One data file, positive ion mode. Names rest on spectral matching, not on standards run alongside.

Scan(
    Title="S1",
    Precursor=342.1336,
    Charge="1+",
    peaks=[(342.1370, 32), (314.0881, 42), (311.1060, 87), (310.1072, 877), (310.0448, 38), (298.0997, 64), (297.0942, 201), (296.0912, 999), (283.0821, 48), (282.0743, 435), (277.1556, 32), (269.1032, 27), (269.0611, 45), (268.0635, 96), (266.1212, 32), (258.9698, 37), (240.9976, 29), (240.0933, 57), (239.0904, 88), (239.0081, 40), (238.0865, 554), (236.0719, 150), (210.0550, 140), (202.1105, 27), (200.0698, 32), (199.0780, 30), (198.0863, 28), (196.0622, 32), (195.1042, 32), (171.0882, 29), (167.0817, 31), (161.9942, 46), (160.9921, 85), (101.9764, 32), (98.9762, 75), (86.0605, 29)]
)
Ion formula C19H20NO5+; adduct and structure open. Estimated probability 0.98. tR 191 s.
Peak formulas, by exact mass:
210.0550 = C13H8NO2+ (C6H12O3 lost)
236.0719 = C15H10NO2+ (C4H10O3 lost)
238.0865 = C15H12NO2+ (C4H8O3 lost)
296.0912 = C17H14NO4+ (C2H6O lost)
310.1072 = C18H16NO4+ (CH4O lost)
342.1370 = C19H20NO5+ precursor

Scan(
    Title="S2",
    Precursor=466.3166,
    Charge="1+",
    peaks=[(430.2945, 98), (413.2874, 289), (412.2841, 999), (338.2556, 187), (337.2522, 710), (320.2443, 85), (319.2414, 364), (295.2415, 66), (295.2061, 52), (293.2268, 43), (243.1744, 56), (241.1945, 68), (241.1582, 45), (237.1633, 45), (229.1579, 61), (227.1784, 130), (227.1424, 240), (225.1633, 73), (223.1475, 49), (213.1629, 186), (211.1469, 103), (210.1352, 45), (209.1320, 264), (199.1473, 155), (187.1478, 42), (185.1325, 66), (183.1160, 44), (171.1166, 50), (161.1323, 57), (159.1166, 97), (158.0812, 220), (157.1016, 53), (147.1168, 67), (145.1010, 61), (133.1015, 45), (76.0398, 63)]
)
C26H43NO6, seen as [M+H]+. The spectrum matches glycocholic acid, CC(CCC(=O)NCC(=O)O)C1CCC2C3C(O)CC4CC(O)CCC4(C)C3CC(O)C12C (MSI level 2). A positional isomer or stereoisomer could give the same spectrum. tR 278 s.
Peak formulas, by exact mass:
76.0398 = C2H6NO2+
133.1015 = C10H13+
145.1010 = C11H13+
147.1168 = C11H15+
157.1016 = C12H13+
158.0812 = C7H12NO3+ (*C(C)CCC(=O)NCC(=O)O)
159.1166 = C12H15+
161.1323 = C12H17+
171.1166 = C13H15+
185.1325 = C14H17+
187.1478 = C14H19+
209.1320 = C16H17+
213.1629 = C16H21+
223.1475 = C17H19+
225.1633 = C17H21+
227.1424 = C16H19O+
237.1633 = C18H21+
241.1582 = C17H21O+
241.1945 = C18H25+
243.1744 = C17H23O+
319.2414 = C24H31+ (C2H13NO6 lost)
337.2522 = C24H33O+ (C2H11NO5 lost)
412.2841 = C26H38NO3+ (3 H2O lost)
430.2945 = C26H40NO4+ (2 H2O lost)

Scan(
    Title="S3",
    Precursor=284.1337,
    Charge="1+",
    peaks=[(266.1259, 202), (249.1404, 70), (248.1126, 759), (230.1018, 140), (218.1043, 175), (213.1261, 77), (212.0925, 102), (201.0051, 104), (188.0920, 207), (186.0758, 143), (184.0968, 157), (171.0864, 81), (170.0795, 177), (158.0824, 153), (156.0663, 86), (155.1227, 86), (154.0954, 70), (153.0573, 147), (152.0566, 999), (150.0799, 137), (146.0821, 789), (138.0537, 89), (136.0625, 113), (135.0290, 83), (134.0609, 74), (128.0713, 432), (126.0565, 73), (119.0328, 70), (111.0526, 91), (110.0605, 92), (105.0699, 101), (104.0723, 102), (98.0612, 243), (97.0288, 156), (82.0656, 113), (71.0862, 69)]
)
Ion formula C10H22NO8+; adduct and structure open. Estimated probability 0.93. tR 33 s.
Candidates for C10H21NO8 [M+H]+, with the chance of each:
0.21 O=CC(NCC(O)C(O)CO)C(O)C(O)C(O)CO
0.79 not listed
Peak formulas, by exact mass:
71.0862 = C5H11+
82.0656 = C5H8N+
97.0288 = C5H5O2+ (C5H17NO6 lost)
105.0699 = C8H9+ (C2H13NO8 lost)
110.0605 = C6H8NO+ (C4H14O7 lost)
128.0713 = C6H10NO2+ (C4H12O6 lost)
134.0609 = C8H8NO+ (C2H14O7 lost)
135.0290 = C4H7O5+ (C6H15NO3 lost)
146.0821 = C6H12NO3+ (C4H10O5 lost)
152.0566 = C4H10NO5+ (C6H12O3 lost)
156.0663 = C7H10NO3+ (C3H12O5 lost)
158.0824 = C7H12NO3+ (C3H10O5 lost)
184.0968 = C9H14NO3+ (CH8O5 lost)
186.0758 = C8H12NO4+ (C2H10O4 lost)
188.0920 = C8H14NO4+ (C2H8O4 lost)
212.0925 = C10H14NO4+ (H8O4 lost)
230.1018 = C10H16NO5+ (3 H2O lost)
248.1126 = C10H18NO6+ (2 H2O lost)

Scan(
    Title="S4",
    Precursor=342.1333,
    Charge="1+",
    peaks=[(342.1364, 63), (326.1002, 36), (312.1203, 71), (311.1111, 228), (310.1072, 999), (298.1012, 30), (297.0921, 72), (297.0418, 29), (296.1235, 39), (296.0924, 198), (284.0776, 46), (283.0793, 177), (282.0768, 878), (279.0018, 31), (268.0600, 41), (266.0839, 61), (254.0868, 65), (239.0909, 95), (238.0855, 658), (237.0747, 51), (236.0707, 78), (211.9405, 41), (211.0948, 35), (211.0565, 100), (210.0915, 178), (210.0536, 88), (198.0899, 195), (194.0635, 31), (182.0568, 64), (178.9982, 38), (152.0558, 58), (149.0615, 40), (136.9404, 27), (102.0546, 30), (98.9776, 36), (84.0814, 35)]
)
Likely formula C19H19NO5 ([M+H]+, ion C19H20NO5+). Estimated probability 0.79. tR 186 s.
Peak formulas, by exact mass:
152.0558 = C4H10NO5+ (C15H10 lost)
198.0899 = C10H14O4+•
210.0915 = C14H12NO+ (C5H8O4 lost)
236.0707 = C15H10NO2+ (C4H10O3 lost)
238.0855 = C15H12NO2+ (C4H8O3 lost)
268.0600 = C15H10NO4+ (C4H10O lost)
282.0768 = C16H12NO4+ (C3H8O lost)
296.0924 = C17H14NO4+ (C2H6O lost)
310.1072 = C18H16NO4+ (CH4O lost)
342.1364 = C19H20NO5+ precursor

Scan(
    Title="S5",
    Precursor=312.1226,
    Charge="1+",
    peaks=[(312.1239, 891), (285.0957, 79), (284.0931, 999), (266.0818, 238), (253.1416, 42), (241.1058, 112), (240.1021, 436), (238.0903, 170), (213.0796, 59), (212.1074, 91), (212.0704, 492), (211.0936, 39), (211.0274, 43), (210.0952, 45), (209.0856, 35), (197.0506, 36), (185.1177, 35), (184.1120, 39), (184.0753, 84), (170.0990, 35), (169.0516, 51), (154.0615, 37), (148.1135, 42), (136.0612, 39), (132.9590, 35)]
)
Ion formula C18H18NO4+; adduct and structure open. Estimated probability 1.00. tR 263 s.
Peak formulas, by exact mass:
184.0753 = C12H10NO+ (C6H8O3 lost)
212.0704 = C13H10NO2+ (C5H8O2 lost)
212.1074 = C14H14NO+ (C4H4O3 lost)
240.1021 = C15H14NO2+ (C3H4O2 lost)
266.0818 = C16H12NO3+ (C2H6O lost)
284.0931 = C16H14NO4+ (C2H4 lost)
312.1239 = C18H18NO4+ precursor

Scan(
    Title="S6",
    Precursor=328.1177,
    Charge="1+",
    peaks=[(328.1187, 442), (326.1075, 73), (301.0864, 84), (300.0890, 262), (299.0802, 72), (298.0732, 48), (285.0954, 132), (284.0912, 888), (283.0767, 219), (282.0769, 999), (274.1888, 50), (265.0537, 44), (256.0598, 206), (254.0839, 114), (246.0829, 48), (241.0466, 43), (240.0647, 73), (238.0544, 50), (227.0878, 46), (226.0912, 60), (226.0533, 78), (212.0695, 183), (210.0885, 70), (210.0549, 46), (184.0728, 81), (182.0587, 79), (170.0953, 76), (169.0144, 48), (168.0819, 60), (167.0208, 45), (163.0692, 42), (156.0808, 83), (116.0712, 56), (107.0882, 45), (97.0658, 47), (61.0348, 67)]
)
Ion formula C18H18NO5+; adduct and structure open. Estimated probability 0.94. tR 226 s.
Peak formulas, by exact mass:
97.0658 = C6H9O+
116.0712 = C5H10NO2+
156.0808 = C11H10N+ (C7H8O5 lost)
168.0819 = C12H10N+ (C6H8O5 lost)
169.0144 = C7H5O5+ (C11H13N lost)
210.0549 = C13H8NO2+ (C5H10O3 lost)
212.0695 = C10H12O5+•
240.0647 = C14H10NO3+ (C4H8O2 lost)
256.0598 = C14H10NO4+ (C4H8O lost)
282.0769 = C16H12NO4+ (C2H6O lost)
284.0912 = C16H14NO4+ (C2H4O lost)
298.0732 = C16H12NO5+ (C2H6 lost)
300.0890 = C16H14NO5+ (C2H4 lost)
328.1187 = C18H18NO5+ precursor

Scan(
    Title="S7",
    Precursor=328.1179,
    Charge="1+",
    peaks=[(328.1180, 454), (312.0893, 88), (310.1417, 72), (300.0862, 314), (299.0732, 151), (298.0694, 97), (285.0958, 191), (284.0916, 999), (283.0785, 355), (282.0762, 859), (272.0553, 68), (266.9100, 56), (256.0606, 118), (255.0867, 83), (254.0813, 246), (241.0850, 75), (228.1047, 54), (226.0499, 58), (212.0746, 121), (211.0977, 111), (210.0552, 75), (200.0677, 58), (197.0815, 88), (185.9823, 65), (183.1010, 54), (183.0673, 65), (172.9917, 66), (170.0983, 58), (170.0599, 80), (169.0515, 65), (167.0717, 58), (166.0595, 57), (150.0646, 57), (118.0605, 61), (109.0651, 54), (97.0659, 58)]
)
Ion formula C18H18NO5+; adduct and structure open. Estimated probability 0.94. tR 227 s.
Peak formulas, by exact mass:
97.0659 = C6H9O+
109.0651 = C7H9O+
170.0599 = C11H8NO+ (C7H10O4 lost)
197.0815 = C10H13O4+ (C8H5NO lost)
210.0552 = C13H8NO2+ (C5H10O3 lost)
226.0499 = C13H8NO3+ (C5H10O2 lost)
241.0850 = C15H13O3+ (C3H5NO2 lost)
254.0813 = C15H12NO3+ (C3H6O2 lost)
256.0606 = C14H10NO4+ (C4H8O lost)
272.0553 = C14H10NO5+ (C4H8 lost)
282.0762 = C16H12NO4+ (C2H6O lost)
284.0916 = C16H14NO4+ (C2H4O lost)
300.0862 = C16H14NO5+ (C2H4 lost)
328.1180 = C18H18NO5+ precursor

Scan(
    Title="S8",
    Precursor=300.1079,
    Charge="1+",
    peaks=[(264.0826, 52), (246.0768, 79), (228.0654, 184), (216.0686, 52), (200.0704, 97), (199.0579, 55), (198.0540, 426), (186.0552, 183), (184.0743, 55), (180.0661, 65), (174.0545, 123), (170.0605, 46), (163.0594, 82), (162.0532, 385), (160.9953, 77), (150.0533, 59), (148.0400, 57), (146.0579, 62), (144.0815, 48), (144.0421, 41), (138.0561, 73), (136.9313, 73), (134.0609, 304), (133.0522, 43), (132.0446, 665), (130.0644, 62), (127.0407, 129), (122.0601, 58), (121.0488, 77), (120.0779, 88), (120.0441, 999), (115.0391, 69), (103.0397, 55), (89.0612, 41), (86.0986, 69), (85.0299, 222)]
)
Likely formula C13H17NO7 ([M+H]+, ion C13H18NO7+). Estimated probability 0.97. tR 135 s.
Candidates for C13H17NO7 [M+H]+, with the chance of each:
0.41 O=C(O)c1ccccc1NC1OC(CO)C(O)C(O)C1O
0.14 2-[(3,4,5,6-tetrahydroxy-2-oxohexyl)amino]benzoic acid, O=C(O)c1ccccc1NCC(=O)C(O)C(O)C(O)CO
0.45 not listed
Peak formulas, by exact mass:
103.0397 = C4H7O3+ (C9H11NO4 lost)
115.0391 = C5H7O3+ (C8H11NO4 lost)
120.0441 = C7H6NO+ (C6H12O6 lost)
122.0601 = C7H8NO+ (C6H10O6 lost)
130.0644 = C9H8N+ (C4H10O7 lost)
132.0446 = C8H6NO+ (C5H12O6 lost)
134.0609 = C8H8NO+ (C5H10O6 lost)
138.0561 = C7H8NO2+ (C6H10O5 lost)
144.0815 = C10H10N+ (C3H8O7 lost)
148.0400 = C8H6NO2+ (C5H12O5 lost)
170.0605 = C11H8NO+ (C2H10O6 lost)
174.0545 = C10H8NO2+ (C3H10O5 lost)
180.0661 = C9H10NO3+ (C4H8O4 lost)
186.0552 = C11H8NO2+ (C2H10O5 lost)
200.0704 = C12H10NO2+ (CH8O5 lost)
228.0654 = C13H10NO3+ (H8O4 lost)
246.0768 = C13H12NO4+ (3 H2O lost)

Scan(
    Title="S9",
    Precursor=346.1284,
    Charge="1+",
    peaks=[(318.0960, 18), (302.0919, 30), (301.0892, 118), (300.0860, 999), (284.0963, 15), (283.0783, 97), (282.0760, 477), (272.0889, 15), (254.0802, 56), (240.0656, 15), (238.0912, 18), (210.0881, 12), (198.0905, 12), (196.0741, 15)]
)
Ion formula probably C18H20NO6+. Estimated probability 0.86. tR 224 s.
Peak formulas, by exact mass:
254.0802 = C15H12NO3+ (C3H8O3 lost)
282.0760 = C16H12NO4+ (C2H8O2 lost)
300.0860 = C16H14NO5+ (C2H6O lost)

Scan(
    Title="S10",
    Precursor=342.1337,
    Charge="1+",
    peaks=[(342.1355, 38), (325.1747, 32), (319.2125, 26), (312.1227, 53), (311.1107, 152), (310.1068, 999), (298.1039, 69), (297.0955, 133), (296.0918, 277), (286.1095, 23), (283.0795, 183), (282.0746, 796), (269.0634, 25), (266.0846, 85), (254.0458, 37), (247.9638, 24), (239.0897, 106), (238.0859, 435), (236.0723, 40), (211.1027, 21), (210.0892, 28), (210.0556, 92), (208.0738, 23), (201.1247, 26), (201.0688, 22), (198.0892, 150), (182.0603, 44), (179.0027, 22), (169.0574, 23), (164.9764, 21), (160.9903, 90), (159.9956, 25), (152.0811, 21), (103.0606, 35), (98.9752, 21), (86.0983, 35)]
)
Ion formula C19H20NO5+; adduct and structure open. Estimated probability 0.98. tR 185 s.
Peak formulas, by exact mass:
182.0603 = C12H8NO+ (C7H12O4 lost)
198.0892 = C10H14O4+•
210.0556 = C13H8NO2+ (C6H12O3 lost)
238.0859 = C15H12NO2+ (C4H8O3 lost)
296.0918 = C17H14NO4+ (C2H6O lost)
310.1068 = C18H16NO4+ (CH4O lost)
312.1227 = C18H18NO4+ (CH2O lost)
342.1355 = C19H20NO5+ precursor

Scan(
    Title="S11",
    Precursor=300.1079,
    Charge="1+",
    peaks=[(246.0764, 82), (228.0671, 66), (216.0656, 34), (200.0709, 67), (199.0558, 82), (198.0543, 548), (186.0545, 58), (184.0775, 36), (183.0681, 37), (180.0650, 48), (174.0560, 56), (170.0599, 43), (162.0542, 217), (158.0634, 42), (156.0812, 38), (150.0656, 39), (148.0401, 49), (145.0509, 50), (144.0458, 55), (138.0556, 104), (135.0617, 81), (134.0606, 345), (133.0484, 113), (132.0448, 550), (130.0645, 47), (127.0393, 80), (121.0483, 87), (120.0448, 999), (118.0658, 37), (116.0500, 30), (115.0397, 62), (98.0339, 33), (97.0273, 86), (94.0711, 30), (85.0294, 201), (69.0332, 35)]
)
Likely formula C13H17NO7 ([M+H]+, ion C13H18NO7+). Estimated probability 0.98. tR 134 s.
Candidates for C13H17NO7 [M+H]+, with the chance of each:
0.41 O=C(O)c1ccccc1NC1OC(CO)C(O)C(O)C1O
0.14 2-[(3,4,5,6-tetrahydroxy-2-oxohexyl)amino]benzoic acid, O=C(O)c1ccccc1NCC(=O)C(O)C(O)C(O)CO
0.45 not listed
Peak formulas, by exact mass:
85.0294 = C4H5O2+
115.0397 = C5H7O3+ (C8H11NO4 lost)
120.0448 = C7H6NO+ (C6H12O6 lost)
127.0393 = C6H7O3+ (C7H11NO4 lost)
130.0645 = C9H8N+ (C4H10O7 lost)
132.0448 = C8H6NO+ (C5H12O6 lost)
134.0606 = C8H8NO+ (C5H10O6 lost)
138.0556 = C7H8NO2+ (C6H10O5 lost)
148.0401 = C8H6NO2+ (C5H12O5 lost)
170.0599 = C11H8NO+ (C2H10O6 lost)
174.0560 = C10H8NO2+ (C3H10O5 lost)
180.0650 = C9H10NO3+ (C4H8O4 lost)
186.0545 = C11H8NO2+ (C2H10O5 lost)
198.0543 = C12H8NO2+ (CH10O5 lost)
200.0709 = C12H10NO2+ (CH8O5 lost)
228.0671 = C13H10NO3+ (H8O4 lost)
246.0764 = C13H12NO4+ (3 H2O lost)

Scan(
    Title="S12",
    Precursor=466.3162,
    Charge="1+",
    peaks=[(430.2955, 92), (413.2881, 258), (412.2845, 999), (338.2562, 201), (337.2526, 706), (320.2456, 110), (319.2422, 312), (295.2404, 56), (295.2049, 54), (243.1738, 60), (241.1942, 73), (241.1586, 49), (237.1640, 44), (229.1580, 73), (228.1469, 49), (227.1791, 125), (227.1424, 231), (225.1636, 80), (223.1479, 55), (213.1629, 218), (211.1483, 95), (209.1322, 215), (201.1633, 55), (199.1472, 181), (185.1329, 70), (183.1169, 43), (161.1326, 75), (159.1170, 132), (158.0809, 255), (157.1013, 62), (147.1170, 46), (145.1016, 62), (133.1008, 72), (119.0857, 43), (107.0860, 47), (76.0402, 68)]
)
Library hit: glycocholic acid; C26H43NO6; [M+H]+; CC(CCC(=O)NCC(=O)O)C1CCC2C3C(O)CC4CC(O)CCC4(C)C3CC(O)C12C. tR 279 s.
Peak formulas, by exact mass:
76.0402 = C2H6NO2+
107.0860 = C8H11+
119.0857 = C9H11+
133.1008 = C10H13+
145.1016 = C11H13+
147.1170 = C11H15+
157.1013 = C12H13+
158.0809 = C7H12NO3+ (*C(C)CCC(=O)NCC(=O)O)
159.1170 = C12H15+
161.1326 = C12H17+
183.1169 = C14H15+
185.1329 = C14H17+
201.1633 = C15H21+
209.1322 = C16H17+
211.1483 = C16H19+
223.1479 = C17H19+
225.1636 = C17H21+
227.1424 = C16H19O+
227.1791 = C17H23+
237.1640 = C18H21+
241.1586 = C17H21O+
241.1942 = C18H25+
243.1738 = C17H23O+
319.2422 = C24H31+ (C2H13NO6 lost)
337.2526 = C24H33O+ (C2H11NO5 lost)
412.2845 = C26H38NO3+ (3 H2O lost)
430.2955 = C26H40NO4+ (2 H2O lost)

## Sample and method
Mass spectrometer: impact
Medium: Soothill artificial sputum medium
Time: 72 h
Run type: medium control
Setting: static 24-well plate, 37 C
Title: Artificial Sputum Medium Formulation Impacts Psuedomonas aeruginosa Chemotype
